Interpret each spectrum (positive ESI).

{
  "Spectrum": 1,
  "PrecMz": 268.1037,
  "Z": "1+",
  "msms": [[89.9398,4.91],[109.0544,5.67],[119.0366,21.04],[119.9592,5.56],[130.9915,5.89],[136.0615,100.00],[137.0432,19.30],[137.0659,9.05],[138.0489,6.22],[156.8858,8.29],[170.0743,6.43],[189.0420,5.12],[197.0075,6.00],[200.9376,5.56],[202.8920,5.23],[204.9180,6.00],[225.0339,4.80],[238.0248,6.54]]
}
C10H14N5O4+; most likely C10H13N5O4 as [M+H]+. No structure assigned. Likely class: Purine nucleosides. (p = 0.93). Observed at 40 s.
Fragment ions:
136.0615 C5H6N5+ (C5H8O4 lost)
Structure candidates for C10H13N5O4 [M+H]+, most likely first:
Adenosine, Nc1ncnc2c1ncn2C1OC(CO)C(O)C1O 10%
2-(hydroxymethyl)-5-(2-imino-1H-purin-9-yl)oxolane-3,4-diol, N=c1nc2c(c[nH]1)ncn2C1OC(CO)C(O)C1O 5%
something else 85%

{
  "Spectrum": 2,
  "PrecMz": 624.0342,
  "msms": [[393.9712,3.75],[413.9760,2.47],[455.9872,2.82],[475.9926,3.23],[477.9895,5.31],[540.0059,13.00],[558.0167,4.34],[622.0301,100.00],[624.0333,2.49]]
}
No annotation. Observed at 65 s.

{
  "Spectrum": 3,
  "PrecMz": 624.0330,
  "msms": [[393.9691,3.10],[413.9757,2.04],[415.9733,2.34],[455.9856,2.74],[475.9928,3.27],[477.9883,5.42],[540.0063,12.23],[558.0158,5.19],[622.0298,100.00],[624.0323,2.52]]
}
No confident match or formula. Observed at 97 s.

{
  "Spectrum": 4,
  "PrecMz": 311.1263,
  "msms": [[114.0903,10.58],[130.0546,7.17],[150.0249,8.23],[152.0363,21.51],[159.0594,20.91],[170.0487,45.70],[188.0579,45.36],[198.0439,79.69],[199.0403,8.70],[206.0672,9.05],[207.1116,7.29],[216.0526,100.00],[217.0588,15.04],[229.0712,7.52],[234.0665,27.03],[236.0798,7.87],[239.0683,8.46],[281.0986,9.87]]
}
No confident match or formula. Observed at 168 s.

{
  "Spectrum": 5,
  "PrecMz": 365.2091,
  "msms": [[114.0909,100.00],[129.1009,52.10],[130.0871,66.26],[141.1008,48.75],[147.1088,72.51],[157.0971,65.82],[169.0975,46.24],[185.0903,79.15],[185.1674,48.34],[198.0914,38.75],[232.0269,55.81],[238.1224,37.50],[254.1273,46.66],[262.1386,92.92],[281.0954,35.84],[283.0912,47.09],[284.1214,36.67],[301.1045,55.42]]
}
Unknown. Observed at 170 s.

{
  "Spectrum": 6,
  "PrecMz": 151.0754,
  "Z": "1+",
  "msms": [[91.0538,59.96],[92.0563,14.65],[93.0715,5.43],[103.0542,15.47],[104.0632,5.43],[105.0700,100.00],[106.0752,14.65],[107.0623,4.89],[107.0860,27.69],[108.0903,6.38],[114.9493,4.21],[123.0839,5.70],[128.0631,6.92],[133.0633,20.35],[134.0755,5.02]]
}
C9H11O2+; most likely C9H10O2 as [M+H]+. No structure assigned. Likely class: Benzene and substituted derivatives. (p = 0.98). Observed at 248 s.
Fragment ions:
91.0538 C7H7+ (C2H4O2 lost)
103.0542 C8H7+ (CH4O2 lost)
105.0700 C8H9+ (CH2O2 lost)
107.0860 C8H11+ (CO2 lost)
Structure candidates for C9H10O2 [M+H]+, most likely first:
3,5-dimethylbenzoic acid, Cc1cc(C)cc(C(=O)O)c1 12%
3,4-Dimethylbenzoic acid, Cc1ccc(C(=O)O)cc1C 5%
2,4-dimethylbenzoic acid, Cc1ccc(C(=O)O)c(C)c1 4%
something else 79%

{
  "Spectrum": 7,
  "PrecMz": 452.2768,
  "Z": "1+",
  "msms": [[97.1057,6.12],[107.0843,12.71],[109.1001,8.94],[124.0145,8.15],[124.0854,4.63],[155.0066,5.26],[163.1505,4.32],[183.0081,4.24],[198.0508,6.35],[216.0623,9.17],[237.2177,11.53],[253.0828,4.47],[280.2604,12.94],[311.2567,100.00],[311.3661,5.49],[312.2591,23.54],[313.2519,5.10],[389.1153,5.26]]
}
Fragments are those of a lysophosphatidylethanolamine. Mass fits LPE 16:1, C21H42NO7P, as [M+H]+. The chain is known only by its carbons and double bonds. Observed at 371 s.
Fragment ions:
107.0843 C8H11+
109.1001 C8H13+
124.0145 C2H7NO3P+
216.0623 C5H15NO6P+
253.0828 C9H18O6P+ (C12H25NO lost)
311.2567 C19H35O3+ (C2H8NO4P lost)

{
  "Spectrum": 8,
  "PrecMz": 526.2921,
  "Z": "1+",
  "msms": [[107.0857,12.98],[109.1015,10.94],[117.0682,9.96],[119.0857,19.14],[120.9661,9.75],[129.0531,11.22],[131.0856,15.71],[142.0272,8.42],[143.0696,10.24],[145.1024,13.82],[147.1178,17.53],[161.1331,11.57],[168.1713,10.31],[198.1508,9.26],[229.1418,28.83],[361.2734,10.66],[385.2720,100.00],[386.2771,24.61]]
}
Lipid: LPE 22:6 (C27H44NO7P, [M+H]+). Observed at 389 s.
Fragment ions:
107.0857 C8H11+
109.1015 C8H13+
119.0857 C9H11+
131.0856 C10H11+
142.0272 C2H9NO4P+
143.0696 C7H11O3+
145.1024 C11H13+
147.1178 C11H15+
161.1331 C12H17+
229.1418 C12H21O4+
361.2734 C23H37O3+ (C4H8NO4P lost)

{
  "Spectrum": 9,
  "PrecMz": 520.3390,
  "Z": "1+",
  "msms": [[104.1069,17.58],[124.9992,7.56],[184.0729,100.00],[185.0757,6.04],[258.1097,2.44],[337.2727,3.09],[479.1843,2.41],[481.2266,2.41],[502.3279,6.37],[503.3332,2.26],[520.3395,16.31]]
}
LPC 18:2, C26H50NO7P, [M+H]+; lysophosphatidylcholine by its class-specific fragments. Observed at 394 s.
Fragment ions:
104.1069 C5H14NO+
124.9992 C2H6O4P+
502.3279 C26H49NO6P+ (H2O lost)
520.3395 precursor

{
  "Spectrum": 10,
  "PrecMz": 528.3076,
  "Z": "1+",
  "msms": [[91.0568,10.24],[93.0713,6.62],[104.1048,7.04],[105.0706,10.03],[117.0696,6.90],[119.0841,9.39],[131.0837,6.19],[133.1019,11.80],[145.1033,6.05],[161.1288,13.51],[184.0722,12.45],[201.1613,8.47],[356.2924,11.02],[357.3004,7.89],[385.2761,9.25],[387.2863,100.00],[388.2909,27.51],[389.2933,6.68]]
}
Ion formula C27H47NO7P+; adduct and structure open. (p = 0.99). Observed at 401 s.
Fragment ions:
105.0706 C8H9+
117.0696 C9H9+
133.1019 C10H13+
357.3004 C21H41O4+ (C6H6NO3P lost)
385.2761 C25H37O3+ (C2H10NO4P lost)
387.2863 C25H39O3+ (C2H8NO4P lost)

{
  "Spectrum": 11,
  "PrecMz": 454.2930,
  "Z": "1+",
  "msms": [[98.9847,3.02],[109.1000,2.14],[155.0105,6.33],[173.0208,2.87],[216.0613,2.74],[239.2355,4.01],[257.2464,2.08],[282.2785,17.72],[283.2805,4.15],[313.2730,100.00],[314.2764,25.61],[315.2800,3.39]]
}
LPE 16:0, C21H44NO7P, [M+H]+; lysophosphatidylethanolamine by its class-specific fragments. Branching and the place of the chain on the backbone are not determined. Observed at 404 s.
Fragment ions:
155.0105 C3H8O5P+
239.2355 C16H31O+
282.2785 C18H36NO+ (C3H9O6P lost)
313.2730 C19H37O3+ (C2H8NO4P lost)

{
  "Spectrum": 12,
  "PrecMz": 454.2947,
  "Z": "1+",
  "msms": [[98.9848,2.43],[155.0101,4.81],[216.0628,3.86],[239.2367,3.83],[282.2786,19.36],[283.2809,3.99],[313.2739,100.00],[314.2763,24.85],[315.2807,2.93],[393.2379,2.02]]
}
Lipid LPE 16:0 (C21H44NO7P, [M+H]+), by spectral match. Class: lysophosphatidylethanolamine. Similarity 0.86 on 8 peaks. Observed at 405 s.
Fragment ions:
155.0101 C3H8O5P+
216.0628 C5H15NO6P+
239.2367 C16H31O+
282.2786 C18H36NO+ (C3H9O6P lost)
313.2739 C19H37O3+ (C2H8NO4P lost)
393.2379 C19H38O6P+ (C2H7NO lost)

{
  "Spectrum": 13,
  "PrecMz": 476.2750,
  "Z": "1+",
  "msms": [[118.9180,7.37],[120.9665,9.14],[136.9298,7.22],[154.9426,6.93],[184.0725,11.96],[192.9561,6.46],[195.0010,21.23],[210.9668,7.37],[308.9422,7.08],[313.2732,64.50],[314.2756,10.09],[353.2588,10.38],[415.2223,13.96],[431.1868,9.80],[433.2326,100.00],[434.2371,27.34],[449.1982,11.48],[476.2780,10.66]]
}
C21H44NO7P, [M+Na]+: LPE 16:0 or an isomer (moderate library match). Branching and the place of the chain on the backbone are not determined. Class: lysophosphatidylethanolamine. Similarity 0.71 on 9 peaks. Observed at 406 s.
Fragment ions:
313.2732 C19H37O3+ (C2H7NNaO4P lost)
415.2223 C19H37NaO6P+ (C2H7NO lost)
433.2326 C19H39NaO7P+ (C2H5N lost)
476.2780 precursor

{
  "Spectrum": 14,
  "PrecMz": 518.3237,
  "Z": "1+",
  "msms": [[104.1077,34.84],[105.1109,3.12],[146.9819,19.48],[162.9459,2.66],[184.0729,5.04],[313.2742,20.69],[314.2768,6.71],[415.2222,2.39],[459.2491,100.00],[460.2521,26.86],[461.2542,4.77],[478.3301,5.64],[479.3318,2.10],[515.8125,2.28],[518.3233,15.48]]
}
Lipid LPC 16:0 (C24H50NO7P, [M+Na]+); chains and positions are not fixed. (p = 0.96). Observed at 407 s.
Fragment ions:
104.1077 C5H14NO+
146.9819 C2H5NaO4P+
313.2742 C19H37O3+
459.2491 C21H41NaO7P+ (C3H9N lost)
518.3233 precursor

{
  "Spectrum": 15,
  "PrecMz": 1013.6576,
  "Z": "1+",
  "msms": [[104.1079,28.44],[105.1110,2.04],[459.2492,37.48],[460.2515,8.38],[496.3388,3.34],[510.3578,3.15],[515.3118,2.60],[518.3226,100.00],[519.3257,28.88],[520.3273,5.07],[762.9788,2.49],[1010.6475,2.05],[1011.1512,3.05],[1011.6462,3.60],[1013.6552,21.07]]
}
Ion formula C48H100N2NaO14P2+; adduct and structure open. Likely class: Glycerophospholipids. (p = 0.99). Observed at 407 s.
Fragment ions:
104.1079 C5H14NO+
1013.6552 precursor

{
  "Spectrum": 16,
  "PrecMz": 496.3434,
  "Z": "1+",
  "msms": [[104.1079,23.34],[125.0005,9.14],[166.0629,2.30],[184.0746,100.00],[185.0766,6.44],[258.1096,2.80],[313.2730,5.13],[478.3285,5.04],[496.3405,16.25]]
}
Ion formula C24H51NO7P+; adduct and structure open. Likely class: Glycerophospholipids. (p = 0.99). Observed at 408 s.
Fragment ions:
104.1079 C5H14NO+
125.0005 C2H6O4P+
313.2730 C19H37O3+ (C5H14NO4P lost)
478.3285 C24H49NO6P+ (H2O lost)
496.3405 precursor

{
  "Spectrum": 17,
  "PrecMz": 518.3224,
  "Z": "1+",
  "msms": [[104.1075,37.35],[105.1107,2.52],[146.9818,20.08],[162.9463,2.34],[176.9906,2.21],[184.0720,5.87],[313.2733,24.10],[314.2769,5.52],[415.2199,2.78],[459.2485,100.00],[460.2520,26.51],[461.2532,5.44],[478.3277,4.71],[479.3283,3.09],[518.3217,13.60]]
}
Lipid LPC 16:0 (C24H50NO7P, [M+Na]+); chains and positions are not fixed. (p = 0.96). Observed at 408 s.
Fragment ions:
104.1075 C5H14NO+
146.9818 C2H5NaO4P+
313.2733 C19H37O3+
459.2485 C21H41NaO7P+ (C3H9N lost)

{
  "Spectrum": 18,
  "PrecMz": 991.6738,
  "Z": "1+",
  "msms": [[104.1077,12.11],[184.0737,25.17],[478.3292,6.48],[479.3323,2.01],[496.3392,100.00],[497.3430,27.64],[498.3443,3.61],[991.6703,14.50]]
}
Ion formula C48H101N2O14P2+; adduct and structure open. (p = 0.98). Observed at 409 s.
Fragment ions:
104.1077 C5H14NO+
991.6703 precursor

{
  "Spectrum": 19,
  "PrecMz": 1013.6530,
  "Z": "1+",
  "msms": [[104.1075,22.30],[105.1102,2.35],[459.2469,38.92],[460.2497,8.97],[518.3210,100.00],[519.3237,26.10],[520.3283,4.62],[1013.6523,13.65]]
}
Ion formula C48H100N2NaO14P2+; adduct and structure open. Likely class: Glycerophospholipids. (p = 0.99). Observed at 410 s.
Fragment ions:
104.1075 C5H14NO+
1013.6523 precursor

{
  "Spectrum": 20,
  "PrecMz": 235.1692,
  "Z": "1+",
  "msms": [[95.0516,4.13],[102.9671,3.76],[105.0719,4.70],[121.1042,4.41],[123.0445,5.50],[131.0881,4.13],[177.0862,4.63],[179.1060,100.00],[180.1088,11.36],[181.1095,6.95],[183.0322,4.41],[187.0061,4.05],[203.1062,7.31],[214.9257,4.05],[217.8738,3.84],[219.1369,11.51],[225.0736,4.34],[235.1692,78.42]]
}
C15H23O2+; most likely C15H22O2 as [M+H]+. No structure assigned. (p = 0.94). Observed at 417 s.
Fragment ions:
123.0445 C7H7O2+ (C8H16 lost)
179.1060 C11H15O2+ (C4H8 lost)
219.1369 C14H19O2+ (CH4 lost)
235.1692 precursor

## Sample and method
Sample origin: Homo sapiens
Instrument: maXis
Study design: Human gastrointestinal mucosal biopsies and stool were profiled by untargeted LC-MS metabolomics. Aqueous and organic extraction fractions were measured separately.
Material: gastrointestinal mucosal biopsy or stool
Method: organic extract, maXis
Dataset: Human dataset
